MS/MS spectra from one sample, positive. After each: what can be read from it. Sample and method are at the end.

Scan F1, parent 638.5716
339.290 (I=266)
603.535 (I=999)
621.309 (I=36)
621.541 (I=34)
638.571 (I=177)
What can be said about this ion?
Level 3: DG 18:1_18:1 | C39H72O5 | [M+NH4]+. RT = 487 s.
Fragment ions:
  638.571: C39H76NO5+ (precursor)
  603.535: C39H71O4+
  339.290: C21H39O3+

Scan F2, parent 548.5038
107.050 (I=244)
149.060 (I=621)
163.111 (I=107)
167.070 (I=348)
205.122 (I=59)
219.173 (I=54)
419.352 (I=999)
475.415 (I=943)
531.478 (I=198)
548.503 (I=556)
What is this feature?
Ion formula C35H66NO3+; adduct and structure open. Class: Fatty Acyls. Confidence 1.00. RT = 492 s.
Fragment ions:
  548.503: C35H66NO3+ (precursor)
  531.478: C35H63O3+
  475.415: C31H55O3+
  419.352: C27H47O3+
  219.173: C15H23O+
  205.122: C13H17O2+
  167.070: C9H11O3+
  163.111: C11H15O+
  149.060: C9H9O2+
  107.050: C7H7O+

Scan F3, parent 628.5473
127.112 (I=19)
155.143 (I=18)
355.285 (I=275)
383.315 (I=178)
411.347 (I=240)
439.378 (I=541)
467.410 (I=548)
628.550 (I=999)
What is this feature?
Level 3: TG 34:0 | C37H70O6 | [M+NH4]+. RT = 498 s.
Fragment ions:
  628.550: C37H74NO6+ (precursor)
  467.410: C29H55O4+
  439.378: C27H51O4+
  411.347: C25H47O4+
  383.315: C23H43O4+
  355.285: C21H39O4+

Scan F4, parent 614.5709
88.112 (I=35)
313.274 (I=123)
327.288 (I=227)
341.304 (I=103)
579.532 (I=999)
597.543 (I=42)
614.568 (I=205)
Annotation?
Level 3: DG 34:0 | C37H72O5 | [M+NH4]+. Only the total of carbons and double bonds is known. RT = 506 s.
Fragment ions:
  614.568: C37H76NO5+ (precursor)
  597.543: C37H73O5+
  579.532: C37H71O4+
  341.304: C21H41O3+
  327.288: C20H39O3+
  313.274: C19H37O3+

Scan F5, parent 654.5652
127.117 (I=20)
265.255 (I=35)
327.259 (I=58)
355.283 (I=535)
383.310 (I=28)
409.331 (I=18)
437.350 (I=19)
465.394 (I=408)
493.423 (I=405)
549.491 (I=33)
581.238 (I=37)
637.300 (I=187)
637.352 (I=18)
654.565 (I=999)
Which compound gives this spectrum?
triacylglycerol; TG 36:1; C39H72O6; [M+NH4]+. Only the total of carbons and double bonds is known. RT = 507 s.
Fragment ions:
  654.565: C39H76NO6+ (precursor)
  493.423: C31H57O4+
  465.394: C29H53O4+
  355.283: C21H39O4+

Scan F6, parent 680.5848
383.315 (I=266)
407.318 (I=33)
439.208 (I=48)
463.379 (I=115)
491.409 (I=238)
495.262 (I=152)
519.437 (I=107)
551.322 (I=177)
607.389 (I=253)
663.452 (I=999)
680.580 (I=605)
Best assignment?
triacylglycerol; TG 38:2; C41H74O6; [M+NH4]+. Sum composition; the individual chains are not resolved. RT = 511 s.
Fragment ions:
  680.580: C41H78NO6+ (precursor)
  491.409: C31H55O4+
  463.379: C29H51O4+
  383.315: C23H43O4+

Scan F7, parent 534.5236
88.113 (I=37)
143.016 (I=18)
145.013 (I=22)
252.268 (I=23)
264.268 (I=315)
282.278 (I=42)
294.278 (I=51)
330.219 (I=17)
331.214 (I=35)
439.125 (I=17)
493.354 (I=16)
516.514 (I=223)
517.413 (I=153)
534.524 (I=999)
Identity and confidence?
Cer 18:1;O2/17:0, C35H69NO3, [M+H-H2O]+; ceramide by its class-specific fragments. RT = 515 s.
Fragment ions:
  534.524: C35H68NO2+ (precursor)
  516.514: C35H66NO+
  294.278: C19H36NO+
  282.278: C18H36NO+
  264.268: C18H34N+
  252.268: C17H34N+
  88.113: C5H14N+

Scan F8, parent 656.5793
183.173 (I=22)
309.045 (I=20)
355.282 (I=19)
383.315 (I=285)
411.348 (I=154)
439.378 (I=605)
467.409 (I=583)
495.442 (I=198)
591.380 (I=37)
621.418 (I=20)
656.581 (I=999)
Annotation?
[M+NH4]+ of TG 36:0, C39H74O6 (rule-based lipid annotation). Sum composition; the individual chains are not resolved. RT = 524 s.
Fragment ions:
  656.581: C39H78NO6+ (precursor)
  495.442: C31H59O4+
  467.409: C29H55O4+
  439.378: C27H51O4+
  411.348: C25H47O4+
  383.315: C23H43O4+

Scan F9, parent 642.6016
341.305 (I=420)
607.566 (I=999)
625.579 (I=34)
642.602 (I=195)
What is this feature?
[M+NH4]+ of DG 18:0_18:0, C39H76O5 (rule-based lipid annotation). The spectrum gives chain length, not branching or attachment site. RT = 532 s.
Fragment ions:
  642.602: C39H80NO5+ (precursor)
  607.566: C39H75O4+
  341.305: C21H41O3+

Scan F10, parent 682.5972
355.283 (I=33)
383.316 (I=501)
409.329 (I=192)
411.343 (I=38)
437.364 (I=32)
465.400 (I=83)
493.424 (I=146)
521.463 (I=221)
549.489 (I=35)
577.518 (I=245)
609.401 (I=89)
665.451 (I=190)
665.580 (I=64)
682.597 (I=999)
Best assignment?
triacylglycerol; TG 38:1; C41H76O6; [M+NH4]+. Sum composition; the individual chains are not resolved. RT = 533 s.
Fragment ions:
  682.597: C41H80NO6+ (precursor)
  577.518: C37H69O4+
  549.489: C35H65O4+
  493.424: C31H57O4+
  437.364: C27H49O4+
  409.329: C25H45O4+
  383.316: C23H43O4+
  355.283: C21H39O4+

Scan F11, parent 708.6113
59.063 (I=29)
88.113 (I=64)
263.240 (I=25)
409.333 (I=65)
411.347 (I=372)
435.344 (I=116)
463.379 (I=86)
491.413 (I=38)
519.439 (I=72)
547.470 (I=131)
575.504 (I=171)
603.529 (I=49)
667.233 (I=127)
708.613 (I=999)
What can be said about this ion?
Ion formula C43H82NO6+; adduct and structure open. Class: Glycerolipids. Confidence 1.00. RT = 538 s.
Fragment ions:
  708.613: C43H82NO6+ (precursor)
  575.504: C37H67O4+
  547.470: C35H63O4+
  519.439: C33H59O4+
  491.413: C31H55O4+
  463.379: C29H51O4+
  411.347: C25H47O4+
  409.333: C25H45O4+

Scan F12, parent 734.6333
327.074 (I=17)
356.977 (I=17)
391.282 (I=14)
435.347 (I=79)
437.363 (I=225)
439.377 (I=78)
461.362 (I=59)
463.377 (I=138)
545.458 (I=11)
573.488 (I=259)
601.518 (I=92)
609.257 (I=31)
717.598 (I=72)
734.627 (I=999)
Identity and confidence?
Ion C45H84NO6+, likely [M+NH4]+ of C45H80O6; structure open. Class: Glycerolipids. Confidence 0.97. RT = 541 s.
Fragment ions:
  734.627: C45H84NO6+ (precursor)
  601.518: C39H69O4+
  573.488: C37H65O4+
  545.458: C35H61O4+
  463.377: C29H51O4+
  461.362: C29H49O4+
  439.377: C27H51O4+
  437.363: C27H49O4+
  435.347: C27H47O4+
  391.282: C24H39O4+

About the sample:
Species: Homo sapiens
Run details: method: positive mode; material: vitreous body; clinical group: proliferative diabetic retinopathy
Project: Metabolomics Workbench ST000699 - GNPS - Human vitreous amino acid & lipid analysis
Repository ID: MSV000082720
